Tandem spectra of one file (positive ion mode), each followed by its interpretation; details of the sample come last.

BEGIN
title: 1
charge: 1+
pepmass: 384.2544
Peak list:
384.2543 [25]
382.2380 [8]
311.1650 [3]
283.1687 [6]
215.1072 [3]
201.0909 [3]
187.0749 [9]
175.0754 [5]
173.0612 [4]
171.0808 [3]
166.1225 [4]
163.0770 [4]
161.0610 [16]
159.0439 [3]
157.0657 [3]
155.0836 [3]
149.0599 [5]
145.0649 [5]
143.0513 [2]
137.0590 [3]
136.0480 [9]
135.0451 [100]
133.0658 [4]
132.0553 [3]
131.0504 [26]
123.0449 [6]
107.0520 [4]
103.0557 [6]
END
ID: Putatively guineensine (C24H33NO3, [M+H]+): C(C=CC=CC(=O)NCC(C)C)CCCCCC=Cc1ccc2c(c1)OCO2 Chain, branch and double-bond positions are not determined. Retention time: 658 s.
Peak assignments: 103.0557: C8H7+; 123.0449: C7H7O2+; 131.0504: C9H7O+; 133.0658: C9H9O+; 135.0451: C8H7O2+; 145.0649: C10H9O+; 149.0599: C9H9O2+; 157.0657: C11H9O+; 159.0439: C10H7O2+; 161.0610: C10H9O2+; 163.0770: C10H11O2+; 166.1225: C10H16NO+; 171.0808: C12H11O+; 173.0612: C11H9O2+; 175.0754: C11H11O2+; 201.0909: C13H13O2+ loss of C11H21NO; 283.1687: C19H23O2+ loss of C5H11NO; 384.2543: C24H34NO3+ precursor

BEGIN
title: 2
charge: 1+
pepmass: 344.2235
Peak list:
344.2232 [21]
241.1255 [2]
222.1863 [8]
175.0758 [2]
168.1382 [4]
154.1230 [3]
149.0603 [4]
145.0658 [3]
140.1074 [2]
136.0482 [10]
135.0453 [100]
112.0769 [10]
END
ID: [M+H]+ of Piperolein B (C21H29NO3); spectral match. N1(C(=O)CCCCCCC=Cc2ccc3c(c2)OCO3)CCCCC1. Retention time: 590 s.
Peak assignments: 112.0769: C6H10NO+ from *C(=O)N1CCCCC1; 135.0453: C8H7O2+; 140.1074: C8H14NO+ from *CCC(=O)N1CCCCC1; 145.0658: C10H9O+ loss of C11H21NO2; 154.1230: C9H16NO+ from *CCCC(=O)N1CCCCC1; 222.1863: C14H24NO+ from *C=CCCCCCCC(=O)N1CCCCC1; 344.2232: C21H30NO3+ precursor

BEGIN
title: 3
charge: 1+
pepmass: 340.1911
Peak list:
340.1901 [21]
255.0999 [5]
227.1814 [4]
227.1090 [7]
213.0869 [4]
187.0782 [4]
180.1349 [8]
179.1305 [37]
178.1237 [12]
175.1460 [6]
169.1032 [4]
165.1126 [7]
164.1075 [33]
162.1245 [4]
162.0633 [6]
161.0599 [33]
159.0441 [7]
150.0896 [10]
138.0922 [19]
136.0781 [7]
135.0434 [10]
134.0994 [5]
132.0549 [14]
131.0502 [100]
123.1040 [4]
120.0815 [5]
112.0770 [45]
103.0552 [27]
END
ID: Ion formula C21H26NO3+; adduct and structure open. Likely class: Benzodioxoles. Confidence 0.99. Retention time: 557 s.
Peak assignments: 103.0552: C8H7+; 112.0770: C6H10NO+; 120.0815: C8H10N+; 131.0502: C9H7O+; 138.0922: C8H12NO+; 159.0441: C10H7O2+ loss of C11H19NO; 161.0599: C10H9O2+ loss of C11H17NO; 164.1075: C10H14NO+ loss of C11H12O2; 178.1237: C11H16NO+ loss of C10H10O2; 179.1305: C11H17NO+•; 227.1090: C15H15O2+ loss of C6H11NO; 227.1814: C17H23+ loss of C4H3NO3; 340.1901: C21H26NO3+ precursor

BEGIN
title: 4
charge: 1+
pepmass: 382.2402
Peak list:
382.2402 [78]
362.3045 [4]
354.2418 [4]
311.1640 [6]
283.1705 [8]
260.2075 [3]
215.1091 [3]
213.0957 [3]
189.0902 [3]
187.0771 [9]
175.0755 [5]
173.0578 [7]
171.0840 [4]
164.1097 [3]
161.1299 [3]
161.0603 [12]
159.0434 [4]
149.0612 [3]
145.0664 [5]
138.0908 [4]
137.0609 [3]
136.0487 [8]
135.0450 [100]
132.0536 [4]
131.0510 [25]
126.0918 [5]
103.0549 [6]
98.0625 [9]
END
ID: Ion formula C24H32NO3+; adduct and structure open. Likely class: Benzodioxoles. Confidence 1.00. Retention time: 649 s.
Peak assignments: 103.0549: C8H7+; 126.0918: C7H12NO+; 135.0450: C8H7O2+; 145.0664: C10H9O+; 161.0603: C10H9O2+; 175.0755: C11H11O2+; 187.0771: C12H11O2+ loss of C12H21NO; 283.1705: C19H23O2+ loss of C5H9NO; 311.1640: C20H23O3+ loss of C4H9N; 382.2402: C24H32NO3+ precursor

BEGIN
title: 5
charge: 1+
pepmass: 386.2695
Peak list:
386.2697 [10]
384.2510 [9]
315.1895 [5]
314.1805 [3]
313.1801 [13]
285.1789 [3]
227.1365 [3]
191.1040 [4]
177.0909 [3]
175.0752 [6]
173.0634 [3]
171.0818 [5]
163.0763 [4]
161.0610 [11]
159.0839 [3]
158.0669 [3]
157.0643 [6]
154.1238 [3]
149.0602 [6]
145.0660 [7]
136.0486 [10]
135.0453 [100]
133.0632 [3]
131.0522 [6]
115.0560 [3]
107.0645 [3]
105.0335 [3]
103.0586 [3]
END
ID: Ion formula C24H36NO3+; adduct and structure open. Likely class: Benzodioxoles. Confidence 0.99. Retention time: 676 s.
Peak assignments: 135.0453: C8H7O2+; 145.0660: C10H9O+; 149.0602: C9H9O2+; 161.0610: C10H9O2+; 163.0763: C10H11O2+; 171.0818: C12H11O+; 175.0752: C11H11O2+; 313.1801: C20H25O3+ loss of C4H11N; 386.2697: C24H36NO3+ precursor

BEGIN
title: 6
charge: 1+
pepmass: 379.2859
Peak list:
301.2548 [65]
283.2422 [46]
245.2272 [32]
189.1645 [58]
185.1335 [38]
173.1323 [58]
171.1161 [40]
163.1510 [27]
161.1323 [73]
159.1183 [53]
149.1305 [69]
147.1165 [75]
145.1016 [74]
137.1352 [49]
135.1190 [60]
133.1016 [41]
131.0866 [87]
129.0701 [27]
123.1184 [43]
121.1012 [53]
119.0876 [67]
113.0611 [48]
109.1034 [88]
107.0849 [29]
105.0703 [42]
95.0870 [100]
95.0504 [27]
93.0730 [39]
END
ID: Ion formula C23H39O4+; adduct and structure open. Confidence 1.00. Retention time: 571 s.
Peak assignments: 95.0504: C6H7O+; 95.0870: C7H11+; 105.0703: C8H9+; 107.0849: C8H11+; 113.0611: C6H9O2+; 121.1012: C9H13+; 123.1184: C9H15+; 129.0701: C10H9+; 131.0866: C10H11+; 133.1016: C10H13+; 145.1016: C11H13+; 147.1165: C11H15+; 159.1183: C12H15+; 161.1323: C12H17+; 173.1323: C13H17+; 185.1335: C14H17+ loss of C9H22O4; 189.1645: C14H21+ loss of C9H18O4; 245.2272: C18H29+ loss of C5H10O4; 283.2422: C21H31+ loss of C2H8O4; 301.2548: C21H33O+ loss of C2H6O3

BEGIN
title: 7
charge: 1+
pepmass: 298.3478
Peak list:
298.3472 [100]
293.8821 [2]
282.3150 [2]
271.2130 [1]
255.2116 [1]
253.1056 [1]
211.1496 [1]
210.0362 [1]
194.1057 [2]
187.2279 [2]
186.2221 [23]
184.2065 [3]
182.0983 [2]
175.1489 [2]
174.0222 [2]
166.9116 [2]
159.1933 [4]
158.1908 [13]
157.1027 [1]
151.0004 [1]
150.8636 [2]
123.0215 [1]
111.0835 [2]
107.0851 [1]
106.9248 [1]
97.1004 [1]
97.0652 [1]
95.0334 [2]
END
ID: Ion formula C20H44N+; adduct and structure open. Likely class: Organonitrogen compounds. Confidence 0.95. Retention time: 560 s.
Peak assignments: 158.1908: C10H24N+ loss of C10H20; 184.2065: C12H26N+ loss of C8H18; 186.2221: C12H28N+ loss of C8H16; 282.3150: C19H40N+ loss of CH4; 298.3472: C20H44N+ precursor

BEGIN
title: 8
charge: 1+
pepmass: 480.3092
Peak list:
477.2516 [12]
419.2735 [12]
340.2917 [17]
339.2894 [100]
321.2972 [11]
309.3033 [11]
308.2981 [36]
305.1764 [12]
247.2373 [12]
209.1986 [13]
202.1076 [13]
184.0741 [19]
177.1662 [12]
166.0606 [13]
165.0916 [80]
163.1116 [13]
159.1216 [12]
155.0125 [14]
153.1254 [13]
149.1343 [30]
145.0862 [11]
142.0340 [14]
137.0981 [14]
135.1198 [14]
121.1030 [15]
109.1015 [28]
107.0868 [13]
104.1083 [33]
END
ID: Ion formula C23H47NO7P+; adduct and structure open. Likely class: Glycerophospholipids. Confidence 0.98. Retention time: 562 s.
Peak assignments: 104.1083: C5H14NO+; 107.0868: C8H11+; 109.1015: C8H13+; 145.0862: C7H13O3+; 163.1116: C11H15O+; 165.0916: C10H13O2+; 184.0741: C5H15NO4P+; 202.1076: C9H16NO4+; 308.2981: C20H38NO+ loss of C3H9O6P; 339.2894: C21H39O3+ loss of C2H8NO4P

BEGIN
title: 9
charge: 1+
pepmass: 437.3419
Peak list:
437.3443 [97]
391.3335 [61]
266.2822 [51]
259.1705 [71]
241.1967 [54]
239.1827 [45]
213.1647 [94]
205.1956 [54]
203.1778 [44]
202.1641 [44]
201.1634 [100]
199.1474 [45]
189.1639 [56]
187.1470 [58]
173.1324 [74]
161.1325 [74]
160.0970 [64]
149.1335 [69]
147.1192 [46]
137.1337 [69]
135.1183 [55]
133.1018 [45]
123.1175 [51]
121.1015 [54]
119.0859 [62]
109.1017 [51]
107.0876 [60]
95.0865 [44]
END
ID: Ion formula C30H45O2+; adduct and structure open. Confidence 1.00. Retention time: 574 s.
Peak assignments: 95.0865: C7H11+; 109.1017: C8H13+; 119.0859: C9H11+; 121.1015: C9H13+; 123.1175: C9H15+; 133.1018: C10H13+; 135.1183: C10H15+; 137.1337: C10H17+; 149.1335: C11H17+; 161.1325: C12H17+; 173.1324: C13H17+; 189.1639: C14H21+; 201.1634: C15H21+; 205.1956: C15H25+; 213.1647: C16H21+; 241.1967: C18H25+ loss of C12H20O2; 259.1705: C17H23O2+ loss of C13H22; 437.3443: C30H45O2+ precursor

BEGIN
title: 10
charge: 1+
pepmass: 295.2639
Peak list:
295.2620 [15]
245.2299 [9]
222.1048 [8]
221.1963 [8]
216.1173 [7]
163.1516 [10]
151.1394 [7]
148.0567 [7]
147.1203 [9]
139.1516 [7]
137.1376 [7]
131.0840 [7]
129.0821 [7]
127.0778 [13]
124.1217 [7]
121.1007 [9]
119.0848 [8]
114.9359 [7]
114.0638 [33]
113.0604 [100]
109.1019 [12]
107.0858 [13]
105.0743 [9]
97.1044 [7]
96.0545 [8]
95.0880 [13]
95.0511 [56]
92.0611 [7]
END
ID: Ion formula C19H35O2+; adduct and structure open. Confidence 0.91. Retention time: 657 s.
Peak assignments: 107.0858: C8H11+ loss of C11H24O2; 109.1019: C8H13+ loss of C11H22O2; 113.0604: C6H9O2+ loss of C13H26; 121.1007: C9H13+ loss of C10H22O2; 295.2620: C19H35O2+ precursor
Chance of each structure for C19H34O2 [M+H]+: butan-2-yl (2E,4E)-3,7,11-trimethyldodeca-2,4-dienoate, CCC(C)OC(=O)C=C(C)C=CCC(C)CCCC(C)C 0.06; [(2E)-3,7-dimethylocta-2,6-dienyl] nonanoate, CCCCCCCCC(=O)OCC=C(C)CCC=C(C)C 0.05; CC(C=CCC(C)CCCC(C)(C)C)=CC(=O)OC(C)C 0.04; tridecyl (2E,4E)-hexa-2,4-dienoate, CC=CC=CC(=O)OCCCCCCCCCCCCC 0.03; not listed 0.82

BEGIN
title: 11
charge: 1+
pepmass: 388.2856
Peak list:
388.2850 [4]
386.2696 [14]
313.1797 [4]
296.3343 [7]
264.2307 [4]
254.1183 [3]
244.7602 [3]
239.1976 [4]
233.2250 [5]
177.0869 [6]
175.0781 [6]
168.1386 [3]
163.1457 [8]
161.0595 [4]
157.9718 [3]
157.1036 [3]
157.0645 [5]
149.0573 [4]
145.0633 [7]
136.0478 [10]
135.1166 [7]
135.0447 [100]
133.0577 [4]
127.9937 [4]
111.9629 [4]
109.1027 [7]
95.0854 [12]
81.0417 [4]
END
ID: Ion formula C24H38NO3+; adduct and structure open. Confidence 0.95. Retention time: 687 s.
Peak assignments: 95.0854: C7H11+; 109.1027: C8H13+; 135.0447: C8H7O2+; 135.1166: C10H15+; 157.0645: C11H9O+; 388.2850: C24H38NO3+ precursor

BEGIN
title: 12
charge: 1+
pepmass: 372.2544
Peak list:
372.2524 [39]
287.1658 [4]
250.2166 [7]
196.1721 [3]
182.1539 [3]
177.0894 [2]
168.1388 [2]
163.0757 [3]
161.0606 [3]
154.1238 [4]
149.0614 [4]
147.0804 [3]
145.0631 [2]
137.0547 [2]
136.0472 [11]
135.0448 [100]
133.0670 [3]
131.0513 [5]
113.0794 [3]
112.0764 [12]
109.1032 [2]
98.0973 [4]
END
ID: Likely formula C23H33NO3 ([M+H]+, ion C23H34NO3+). Likely class: Benzodioxoles. Confidence 0.94. Retention time: 661 s.
Peak assignments: 112.0764: C6H10NO+; 135.0448: C8H7O2+; 250.2166: C16H28NO+ loss of C7H6O2; 372.2524: C23H34NO3+ precursor
Chance of each structure for C23H33NO3 [M+H]+: 11-(1,3-benzodioxol-5-yl)-1-piperidin-1-ylundec-10-en-1-one, O=C(CCCCCCCCC=Cc1ccc2c(c1)OCO2)N1CCCCC1 (in silico) 0.22; not listed 0.78

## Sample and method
Species: Homo sapiens
MS platform: maXis
Study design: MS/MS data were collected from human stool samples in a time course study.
Material: stool
Method: maXis instrument, MS/MS
Project: Human Stool Study from Human Stool
